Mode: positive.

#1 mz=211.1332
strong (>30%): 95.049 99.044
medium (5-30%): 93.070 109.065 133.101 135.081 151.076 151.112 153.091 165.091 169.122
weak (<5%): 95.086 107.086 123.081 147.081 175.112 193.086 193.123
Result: Composition C12H19O3+; not identified further. Observed at 220 s.
Peak assignments: 175.112 = C12H15O+ (loss of 2 H2O); 169.122 = C10H17O2+ (loss of C2H2O); 165.091 = C10H13O2+ (loss of C2H6O); 153.091 = C9H13O2+ (loss of C3H6O); 151.112 = C10H15O+ (loss of C2H4O2); 151.076 = C9H11O2+ (loss of C3H8O); 135.081 = C9H11O+ (loss of C3H8O2); 133.101 = C10H13+ (loss of C2H6O3); 109.065 = C7H9O+; 107.086 = C8H11+; 99.044 = C5H7O2+; 95.086 = C7H11+; 95.049 = C6H7O+; 93.070 = C7H9+

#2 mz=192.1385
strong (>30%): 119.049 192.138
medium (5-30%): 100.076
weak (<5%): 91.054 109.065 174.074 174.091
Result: Composition C12H18NO+; not identified further. Likely class: Benzene and substituted derivatives. Observed at 221 s.
Peak assignments: 192.138 = C12H18NO+ precursor; 119.049 = C8H7O+ (loss of C4H11N); 100.076 = C5H10NO+ (loss of C7H8)

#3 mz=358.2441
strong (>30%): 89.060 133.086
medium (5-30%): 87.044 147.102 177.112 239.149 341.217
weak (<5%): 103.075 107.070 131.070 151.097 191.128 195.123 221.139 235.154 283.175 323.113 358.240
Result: C15H36NO8+; most likely C15H32O8 as [M+NH4]+. No structure assigned. Likely class: Organooxygen compounds. Observed at 227 s.
Peak assignments: 341.217 = C15H33O8+ (loss of NH3); 239.149 = C10H23O6+; 195.123 = C8H19O5+; 177.112 = C8H17O4+; 147.102 = C7H15O3+; 133.086 = C6H13O3+; 103.075 = C5H11O2+; 89.060 = C4H9O2+; 87.044 = C4H7O2+
Ranked candidates for C15H32O8 [M+NH4]+: COCCOCCOCCOCCOCCOCCOCCO (0.30); OCCCOCCOCCOCCOCCOCCOCCO (0.19); CC(O)COCCOCCOCCOCCOCCOCCO (0.17); CC(CO)OCCOCCOCCOCCOCCOCCO (in silico) (0.03); something else (0.31)

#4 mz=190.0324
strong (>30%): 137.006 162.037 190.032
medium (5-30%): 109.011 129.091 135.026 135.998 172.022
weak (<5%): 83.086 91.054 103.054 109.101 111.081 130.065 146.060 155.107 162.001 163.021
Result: Composition C10H8NOS+; not identified further. Observed at 229 s.
Peak assignments: 190.032 = C10H8NOS+ precursor; 172.022 = C10H6NS+ (loss of H2O); 163.021 = C9H7OS+ (loss of HCN); 162.037 = C9H8NS+ (loss of CO); 137.006 = C7H5OS+ (loss of C3H3N); 135.026 = C8H7S+ (loss of C2HNO); 130.065 = C9H8N+ (loss of COS); 109.011 = C6H5S+ (loss of C4H3NO)

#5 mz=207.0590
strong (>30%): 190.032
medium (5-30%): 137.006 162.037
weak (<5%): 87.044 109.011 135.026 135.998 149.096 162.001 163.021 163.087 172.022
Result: Composition C10H11N2OS+; not identified further. Observed at 229 s.
Peak assignments: 190.032 = C10H8NOS+ (loss of NH3); 162.037 = C9H8NS+ (loss of CH3NO); 137.006 = C7H5OS+ (loss of C3H6N2)

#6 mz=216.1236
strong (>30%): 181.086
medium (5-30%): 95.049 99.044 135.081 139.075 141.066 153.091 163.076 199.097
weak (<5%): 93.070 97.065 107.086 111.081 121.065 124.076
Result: Composition C10H18NO4+; not identified further. Observed at 230 s.
Peak assignments: 199.097 = C10H15O4+ (loss of NH3); 181.086 = C10H13O3+ (loss of H2O + NH3); 163.076 = C10H11O2+ (loss of 2 H2O + NH3); 153.091 = C9H13O2+ (loss of CH5NO2); 139.075 = C8H11O2+ (loss of C2H7NO2); 135.081 = C9H11O+ (loss of CH7NO3); 111.081 = C7H11O+; 99.044 = C5H7O2+; 95.049 = C6H7O+

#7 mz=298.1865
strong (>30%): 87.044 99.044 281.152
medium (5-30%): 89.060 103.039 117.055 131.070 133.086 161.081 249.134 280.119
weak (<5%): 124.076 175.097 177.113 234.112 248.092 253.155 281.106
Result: C12H28NO7+; most likely C12H24O7 as [M+NH4]+. No structure assigned. Observed at 231 s.
Peak assignments: 249.134 = C11H21O6+ (loss of CH7NO); 161.081 = C7H13O4+; 133.086 = C6H13O3+; 131.070 = C6H11O3+; 117.055 = C5H9O3+; 103.039 = C4H7O3+; 99.044 = C5H7O2+; 89.060 = C4H9O2+; 87.044 = C4H7O2+
Ranked candidates for C12H24O7 [M+NH4]+: COC(=O)CCOCCOCCOCCOCCO (0.30); COCCOC(=O)CCOCCOCCOCCO (in silico) (0.03); something else (0.67)

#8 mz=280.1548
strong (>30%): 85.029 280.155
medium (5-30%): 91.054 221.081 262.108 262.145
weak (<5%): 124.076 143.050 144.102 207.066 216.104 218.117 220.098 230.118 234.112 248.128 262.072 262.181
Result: Composition C15H22NO4+; not identified further. Likely class: Fatty Acyls. Observed at 232 s.
Peak assignments: 280.155 = C15H22NO4+ precursor; 262.145 = C15H20NO3+ (loss of H2O); 221.081 = C12H13O4+ (loss of C3H9N); 91.054 = C7H7+; 85.029 = C4H5O2+

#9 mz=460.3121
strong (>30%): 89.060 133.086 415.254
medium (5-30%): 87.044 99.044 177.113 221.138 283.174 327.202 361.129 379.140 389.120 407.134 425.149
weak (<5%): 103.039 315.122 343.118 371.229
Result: C20H46NO10+; most likely C20H42O10 as [M+NH4]+. No structure assigned. Likely class: Organooxygen compounds. Observed at 233 s.
Peak assignments: 415.254 = C18H39O10+ (loss of C2H7N); 371.229 = C16H35O9+ (loss of C4H11NO); 327.202 = C14H31O8+; 221.138 = C10H21O5+; 177.113 = C8H17O4+; 133.086 = C6H13O3+; 103.039 = C4H7O3+; 99.044 = C5H7O2+; 89.060 = C4H9O2+; 87.044 = C4H7O2+

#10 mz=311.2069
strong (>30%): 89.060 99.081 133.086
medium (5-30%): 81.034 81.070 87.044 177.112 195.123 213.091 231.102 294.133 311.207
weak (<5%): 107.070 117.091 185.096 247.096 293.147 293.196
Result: C14H31O7+; most likely C14H30O7 as [M+H]+. No structure assigned. Observed at 234 s.
Peak assignments: 311.207 = C14H31O7+ precursor; 195.123 = C8H19O5+; 177.112 = C8H17O4+; 133.086 = C6H13O3+; 107.070 = C4H11O3+; 99.081 = C6H11O+; 89.060 = C4H9O2+; 87.044 = C4H7O2+; 81.070 = C6H9+; 81.034 = C5H5O+
Ranked candidates for C14H30O7 [M+H]+: CCC(CO)(CO)COCCOCCOCCOCCO (0.49); something else (0.51)

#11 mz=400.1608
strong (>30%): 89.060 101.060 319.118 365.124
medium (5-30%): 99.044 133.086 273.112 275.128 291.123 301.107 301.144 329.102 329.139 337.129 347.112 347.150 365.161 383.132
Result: C18H26NO9+; most likely C18H22O9 as [M+NH4]+. No structure assigned. Observed at 238 s.
Peak assignments: 365.124 = C18H21O8+ (loss of H2O + NH3); 347.112 = C18H19O7+ (loss of 2 H2O + NH3); 337.129 = C17H21O7+ (loss of CH5NO2); 329.102 = C18H17O6+ (loss of H9NO3); 319.118 = C17H19O6+ (loss of CH7NO3); 301.107 = C17H17O5+ (loss of CH9NO4); 291.123 = C16H19O5+; 275.128 = C16H19O4+; 273.112 = C16H17O4+; 133.086 = C6H13O3+; 101.060 = C5H9O2+; 99.044 = C5H7O2+; 89.060 = C4H9O2+

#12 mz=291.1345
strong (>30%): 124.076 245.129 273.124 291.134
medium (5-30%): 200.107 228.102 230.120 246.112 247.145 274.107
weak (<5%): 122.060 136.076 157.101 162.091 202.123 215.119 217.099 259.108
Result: Composition C15H19N2O4+; not identified further. Observed at 240 s.
Peak assignments: 291.134 = C15H19N2O4+ precursor; 274.107 = C15H16NO4+ (loss of NH3); 273.124 = C15H17N2O3+ (loss of H2O); 247.145 = C14H19N2O2+ (loss of CO2); 246.112 = C14H16NO3+ (loss of CH3NO); 245.129 = C14H17N2O2+ (loss of CH2O2); 228.102 = C14H14NO2+ (loss of CH5NO2); 200.107 = C13H14NO+ (loss of C2H5NO3); 136.076 = C8H10NO+; 124.076 = C7H10NO+

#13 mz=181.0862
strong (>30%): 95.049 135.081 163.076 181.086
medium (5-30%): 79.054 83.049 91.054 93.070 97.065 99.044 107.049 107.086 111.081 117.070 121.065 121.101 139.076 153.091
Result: Composition C10H13O3+; not identified further. Observed at 241 s.
Peak assignments: 181.086 = C10H13O3+ precursor; 163.076 = C10H11O2+ (loss of H2O); 153.091 = C9H13O2+ (loss of CO); 139.076 = C8H11O2+ (loss of C2H2O); 135.081 = C9H11O+ (loss of CH2O2); 121.065 = C8H9O+ (loss of C2H4O2); 117.070 = C9H9+ (loss of CH2O2 + H2O); 111.081 = C7H11O+ (loss of C3H2O2); 107.086 = C8H11+ (loss of C2H2O3); 107.049 = C7H7O+ (loss of C3H6O2); 99.044 = C5H7O2+ (loss of C5H6O); 97.065 = C6H9O+ (loss of C4H4O2); 95.049 = C6H7O+ (loss of C4H6O2); 93.070 = C7H9+ (loss of C3H4O3); 91.054 = C7H7+ (loss of C3H6O3); 83.049 = C5H7O+ (loss of C5H6O2); 79.054 = C6H7+

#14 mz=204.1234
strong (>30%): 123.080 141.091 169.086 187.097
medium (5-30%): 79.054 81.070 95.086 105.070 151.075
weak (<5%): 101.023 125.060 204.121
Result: Composition C9H18NO4+; not identified further. Observed at 241 s.
Peak assignments: 187.097 = C9H15O4+ (loss of NH3); 169.086 = C9H13O3+ (loss of H2O + NH3); 151.075 = C9H11O2+ (loss of 2 H2O + NH3); 141.091 = C8H13O2+ (loss of CH5NO2); 123.080 = C8H11O+ (loss of CH7NO3); 105.070 = C8H9+ (loss of CH9NO4); 95.086 = C7H11+; 81.070 = C6H9+; 79.054 = C6H7+

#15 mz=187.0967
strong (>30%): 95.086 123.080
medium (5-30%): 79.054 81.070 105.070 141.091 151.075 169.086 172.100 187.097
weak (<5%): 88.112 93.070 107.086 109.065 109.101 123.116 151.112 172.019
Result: Composition C9H15O4+; not identified further. Observed at 241 s.
Peak assignments: 187.097 = C9H15O4+ precursor; 169.086 = C9H13O3+ (loss of H2O); 151.075 = C9H11O2+ (loss of 2 H2O); 141.091 = C8H13O2+ (loss of CH2O2); 123.080 = C8H11O+ (loss of CH2O2 + H2O); 109.101 = C8H13+ (loss of CH2O4); 107.086 = C8H11+ (loss of CH4O4); 105.070 = C8H9+ (loss of CH6O4); 95.086 = C7H11+ (loss of C2H4O4); 81.070 = C6H9+; 79.054 = C6H7+

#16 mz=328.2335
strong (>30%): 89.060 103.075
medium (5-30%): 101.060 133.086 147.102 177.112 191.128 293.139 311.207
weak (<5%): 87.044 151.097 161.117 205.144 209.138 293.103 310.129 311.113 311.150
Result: C14H34NO7+; most likely C14H30O7 as [M+NH4]+. No structure assigned. Likely class: Organooxygen compounds. Observed at 242 s.
Peak assignments: 311.207 = C14H31O7+ (loss of NH3); 209.138 = C9H21O5+; 177.112 = C8H17O4+; 161.117 = C8H17O3+; 151.097 = C6H15O4+; 147.102 = C7H15O3+; 133.086 = C6H13O3+; 103.075 = C5H11O2+; 101.060 = C5H9O2+; 89.060 = C4H9O2+; 87.044 = C4H7O2+
Ranked candidates for C14H30O7 [M+NH4]+: OCCCOCCOCCOCCOCCOCCCO (0.10); OCCCOCCCOCCOCCOCCOCCO (in silico) (0.05); CC(O)COC(C)COCCOCCOCCOCCO (in silico) (0.04); something else (0.81)

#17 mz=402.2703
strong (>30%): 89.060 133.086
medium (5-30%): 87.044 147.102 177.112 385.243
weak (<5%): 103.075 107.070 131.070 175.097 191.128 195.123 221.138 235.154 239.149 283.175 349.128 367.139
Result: C17H40NO9+; most likely C17H36O9 as [M+NH4]+. No structure assigned. Likely class: Organooxygen compounds. Observed at 242 s.
Peak assignments: 385.243 = C17H37O9+ (loss of NH3); 283.175 = C12H27O7+; 239.149 = C10H23O6+; 177.112 = C8H17O4+; 147.102 = C7H15O3+; 133.086 = C6H13O3+; 89.060 = C4H9O2+; 87.044 = C4H7O2+

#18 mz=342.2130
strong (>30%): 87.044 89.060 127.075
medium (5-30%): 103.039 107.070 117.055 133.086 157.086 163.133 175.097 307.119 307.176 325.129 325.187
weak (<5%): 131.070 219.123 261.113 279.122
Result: C14H32NO8+; most likely C14H28O8 as [M+NH4]+. No structure assigned. Observed at 243 s.
Peak assignments: 325.187 = C14H29O8+ (loss of NH3); 307.176 = C14H27O7+ (loss of H2O + NH3); 175.097 = C8H15O4+; 163.133 = C8H19O3+; 157.086 = C8H13O3+; 133.086 = C6H13O3+; 131.070 = C6H11O3+; 127.075 = C7H11O2+; 117.055 = C5H9O3+; 107.070 = C4H11O3+; 103.039 = C4H7O3+; 89.060 = C4H9O2+; 87.044 = C4H7O2+
Ranked candidates for C14H28O8 [M+NH4]+: formylmethyl hexaethylene glycol, O=CCOCCOCCOCCOCCOCCOCCO (0.21); something else (0.79)

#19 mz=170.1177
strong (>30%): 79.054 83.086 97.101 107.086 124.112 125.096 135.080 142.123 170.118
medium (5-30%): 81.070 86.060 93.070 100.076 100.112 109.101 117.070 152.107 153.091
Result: Composition C9H16NO2+; not identified further. Observed at 245 s.
Peak assignments: 170.118 = C9H16NO2+ precursor; 153.091 = C9H13O2+ (loss of NH3); 152.107 = C9H14NO+ (loss of H2O); 142.123 = C8H16NO+ (loss of CO); 135.080 = C9H11O+ (loss of H2O + NH3); 125.096 = C8H13O+ (loss of CH3NO); 124.112 = C8H14N+ (loss of CH2O2); 117.070 = C9H9+ (loss of 2 H2O + NH3); 109.101 = C8H13+ (loss of CH3NO2); 107.086 = C8H11+ (loss of CH5NO2); 100.112 = C6H14N+ (loss of C3H2O2); 100.076 = C5H10NO+ (loss of C4H6O); 97.101 = C7H13+ (loss of C2H3NO2); 93.070 = C7H9+ (loss of C2H7NO2); 86.060 = C4H8NO+ (loss of C5H8O); 83.086 = C6H11+ (loss of C3H5NO2); 81.070 = C6H9+ (loss of C3H7NO2); 79.054 = C6H7+ (loss of C3H9NO2)

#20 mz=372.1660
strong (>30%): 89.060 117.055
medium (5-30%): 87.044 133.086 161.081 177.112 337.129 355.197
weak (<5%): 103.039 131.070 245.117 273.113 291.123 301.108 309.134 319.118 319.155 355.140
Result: C17H26NO8+; most likely C17H22O8 as [M+NH4]+. No structure assigned. Observed at 247 s.
Peak assignments: 337.129 = C17H21O7+ (loss of H2O + NH3); 319.118 = C17H19O6+ (loss of 2 H2O + NH3); 291.123 = C16H19O5+ (loss of CH7NO3); 177.112 = C8H17O4+; 161.081 = C7H13O4+; 133.086 = C6H13O3+; 117.055 = C5H9O3+; 89.060 = C4H9O2+; 87.044 = C4H7O2+

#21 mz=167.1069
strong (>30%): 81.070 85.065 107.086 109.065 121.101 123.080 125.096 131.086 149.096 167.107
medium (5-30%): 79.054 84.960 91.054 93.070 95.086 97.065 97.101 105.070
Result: Composition C10H15O2+; not identified further. Observed at 248 s.
Peak assignments: 167.107 = C10H15O2+ precursor; 149.096 = C10H13O+ (loss of H2O); 131.086 = C10H11+ (loss of 2 H2O); 125.096 = C8H13O+ (loss of C2H2O); 123.080 = C8H11O+ (loss of C2H4O); 121.101 = C9H13+ (loss of CH2O2); 109.065 = C7H9O+ (loss of C3H6O); 107.086 = C8H11+ (loss of C2H4O2); 105.070 = C8H9+ (loss of C2H6O2); 97.101 = C7H13+ (loss of C3H2O2); 97.065 = C6H9O+ (loss of C4H6O); 95.086 = C7H11+ (loss of C3H4O2); 93.070 = C7H9+ (loss of C3H6O2); 91.054 = C7H7+ (loss of C3H8O2); 85.065 = C5H9O+ (loss of C5H6O); 81.070 = C6H9+ (loss of C4H6O2); 79.054 = C6H7+ (loss of C4H8O2)

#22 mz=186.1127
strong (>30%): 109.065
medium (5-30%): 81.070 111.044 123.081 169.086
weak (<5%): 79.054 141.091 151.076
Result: Composition C9H16NO3+; not identified further. Observed at 250 s.
Peak assignments: 169.086 = C9H13O3+ (loss of NH3); 123.081 = C8H11O+ (loss of CH5NO2); 111.044 = C6H7O2+ (loss of C3H9NO); 109.065 = C7H9O+ (loss of C2H7NO2); 81.070 = C6H9+

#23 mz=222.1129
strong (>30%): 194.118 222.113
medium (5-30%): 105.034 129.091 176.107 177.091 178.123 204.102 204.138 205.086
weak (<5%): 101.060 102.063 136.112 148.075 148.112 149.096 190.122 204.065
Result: Composition C12H16NO3+; not identified further. Observed at 251 s.
Peak assignments: 222.113 = C12H16NO3+ precursor; 205.086 = C12H13O3+ (loss of NH3); 204.102 = C12H14NO2+ (loss of H2O); 194.118 = C11H16NO2+ (loss of CO); 178.123 = C11H16NO+ (loss of CO2); 177.091 = C11H13O2+ (loss of CH3NO); 176.107 = C11H14NO+ (loss of CH2O2); 149.096 = C10H13O+ (loss of C2H3NO2); 148.112 = C10H14N+ (loss of C2H2O3); 148.075 = C9H10NO+ (loss of C3H6O2); 129.091 = C7H13O2+ (loss of C5H3NO); 105.034 = C7H5O+; 101.060 = C5H9O2+

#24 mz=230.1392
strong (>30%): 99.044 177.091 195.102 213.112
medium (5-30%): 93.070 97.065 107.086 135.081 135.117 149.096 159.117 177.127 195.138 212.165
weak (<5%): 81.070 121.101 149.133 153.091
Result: C11H20NO4+; most likely C11H16O4 as [M+NH4]+. No structure assigned. Likely class: Lactones. Observed at 252 s.
Peak assignments: 213.112 = C11H17O4+ (loss of NH3); 195.102 = C11H15O3+ (loss of H2O + NH3); 177.091 = C11H13O2+ (loss of 2 H2O + NH3); 153.091 = C9H13O2+ (loss of C2H7NO2); 149.096 = C10H13O+ (loss of CH7NO3); 135.117 = C10H15+ (loss of CH5NO4); 135.081 = C9H11O+ (loss of C2H9NO3); 121.101 = C9H13+; 107.086 = C8H11+; 99.044 = C5H7O2+; 97.065 = C6H9O+; 93.070 = C7H9+; 81.070 = C6H9+
Ranked candidates for C11H16O4 [M+NH4]+: 1-(2-methyl-5-oxooxolan-2-yl)hexane-2,5-dione, CC(=O)CCC(=O)CC1(C)CCC(=O)O1 (0.44); 5-(3-oxobutyl)-5-(2-oxopropyl)oxolan-2-one, CC(=O)CCC1(CC(C)=O)CCC(=O)O1 (0.14); C=C1CC(C(C)=O)C(C)(CCC(=O)O)O1 (0.05); 4-[(2-methyl-5-oxooxolan-2-yl)methyl]pent-4-enoic acid, C=C(CCC(=O)O)CC1(C)CCC(=O)O1 (0.04); something else (0.33)

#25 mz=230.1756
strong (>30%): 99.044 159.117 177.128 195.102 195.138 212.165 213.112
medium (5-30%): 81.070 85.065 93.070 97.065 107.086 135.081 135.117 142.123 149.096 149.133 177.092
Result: Composition C12H24NO3+; not identified further. Observed at 254 s.
Peak assignments: 212.165 = C12H22NO2+ (loss of H2O); 195.138 = C12H19O2+ (loss of H2O + NH3); 177.128 = C12H17O+ (loss of 2 H2O + NH3); 159.117 = C12H15+ (loss of H9NO3); 149.133 = C11H17+ (loss of CH7NO3); 149.096 = C10H13O+ (loss of C2H11NO2); 135.117 = C10H15+ (loss of C2H9NO3); 135.081 = C9H11O+ (loss of C3H13NO2); 107.086 = C8H11+; 99.044 = C5H7O2+; 97.065 = C6H9O+; 93.070 = C7H9+; 85.065 = C5H9O+; 81.070 = C6H9+

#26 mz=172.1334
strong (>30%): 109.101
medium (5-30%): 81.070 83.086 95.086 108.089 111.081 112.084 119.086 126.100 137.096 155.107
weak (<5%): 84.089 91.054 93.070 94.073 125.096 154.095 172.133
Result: C9H18NO2+; most likely C9H14O2 as [M+NH4]+. No structure assigned. Observed at 255 s.
Peak assignments: 172.133 = C9H18NO2+ precursor; 155.107 = C9H15O2+ (loss of NH3); 137.096 = C9H13O+ (loss of H2O + NH3); 119.086 = C9H11+ (loss of 2 H2O + NH3); 111.081 = C7H11O+ (loss of C2H7NO); 109.101 = C8H13+ (loss of CH5NO2); 95.086 = C7H11+ (loss of C2H7NO2); 83.086 = C6H11+ (loss of C3H7NO2); 81.070 = C6H9+ (loss of C3H9NO2)

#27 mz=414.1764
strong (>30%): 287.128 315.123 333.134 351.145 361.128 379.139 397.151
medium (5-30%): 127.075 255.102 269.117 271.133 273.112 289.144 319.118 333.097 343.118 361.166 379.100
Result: Composition C19H28NO9+; not identified further. Observed at 255 s.
Peak assignments: 379.139 = C19H23O8+ (loss of H2O + NH3); 361.128 = C19H21O7+ (loss of 2 H2O + NH3); 351.145 = C18H23O7+ (loss of CH5NO2); 343.118 = C19H19O6+ (loss of H9NO3); 333.134 = C18H21O6+ (loss of CH7NO3); 333.097 = C17H17O7+ (loss of C2H11NO2); 319.118 = C17H19O6+ (loss of C2H9NO3); 315.123 = C18H19O5+ (loss of CH9NO4); 289.144 = C17H21O4+; 287.128 = C17H19O4+; 273.112 = C16H17O4+; 271.133 = C17H19O3+; 269.117 = C17H17O3+; 255.102 = C16H15O3+; 127.075 = C7H11O2+

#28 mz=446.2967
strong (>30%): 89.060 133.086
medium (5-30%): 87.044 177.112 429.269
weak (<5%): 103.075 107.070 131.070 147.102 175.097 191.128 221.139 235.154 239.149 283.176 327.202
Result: C19H44NO10+; most likely C19H40O10 as [M+NH4]+. No structure assigned. Likely class: Organooxygen compounds. Observed at 256 s.
Peak assignments: 429.269 = C19H41O10+ (loss of NH3); 283.176 = C12H27O7+; 177.112 = C8H17O4+; 147.102 = C7H15O3+; 133.086 = C6H13O3+; 89.060 = C4H9O2+; 87.044 = C4H7O2+
Ranked candidates for C19H40O10 [M+NH4]+: CC(O)COCCOCCOCCOCCOCCOCCOCCOCCO (0.27); CC(CO)OCCOCCOCCOCCOCCOCCOCCOCCO (in silico) (0.09); nonaethylene glycol monomethyl ether, COCCOCCOCCOCCOCCOCCOCCOCCOCCO (0.07); OCCCOCCOCCOCCOCCOCCOCCOCCOCCO (in silico) (0.04); something else (0.53)

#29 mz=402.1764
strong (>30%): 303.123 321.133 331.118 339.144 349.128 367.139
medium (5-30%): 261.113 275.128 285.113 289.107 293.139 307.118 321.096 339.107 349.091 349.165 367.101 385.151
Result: C18H28NO9+; most likely C18H24O9 as [M+NH4]+. No structure assigned. Observed at 257 s.
Peak assignments: 367.139 = C18H23O8+ (loss of H2O + NH3); 349.128 = C18H21O7+ (loss of 2 H2O + NH3); 339.144 = C17H23O7+ (loss of CH5NO2); 339.107 = C16H19O8+ (loss of C2H9NO); 331.118 = C18H19O6+ (loss of H9NO3); 321.133 = C17H21O6+ (loss of CH7NO3); 321.096 = C16H17O7+ (loss of C2H11NO2); 307.118 = C16H19O6+ (loss of C2H9NO3); 303.123 = C17H19O5+ (loss of CH9NO4); 293.139 = C16H21O5+; 289.107 = C16H17O5+; 285.113 = C17H17O4+; 275.128 = C16H19O4+; 261.113 = C15H17O4+

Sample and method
Source given for the study: environmental samples
Instrument: Q Exactive
Preparation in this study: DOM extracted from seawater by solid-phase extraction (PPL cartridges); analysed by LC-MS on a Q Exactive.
Setting: coral reef
Extract: solid-phase extraction (PPL)
Material: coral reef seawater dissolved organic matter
Method: Q Exactive LC-MS
Study: DOM - Curacao Coral Reef
Repository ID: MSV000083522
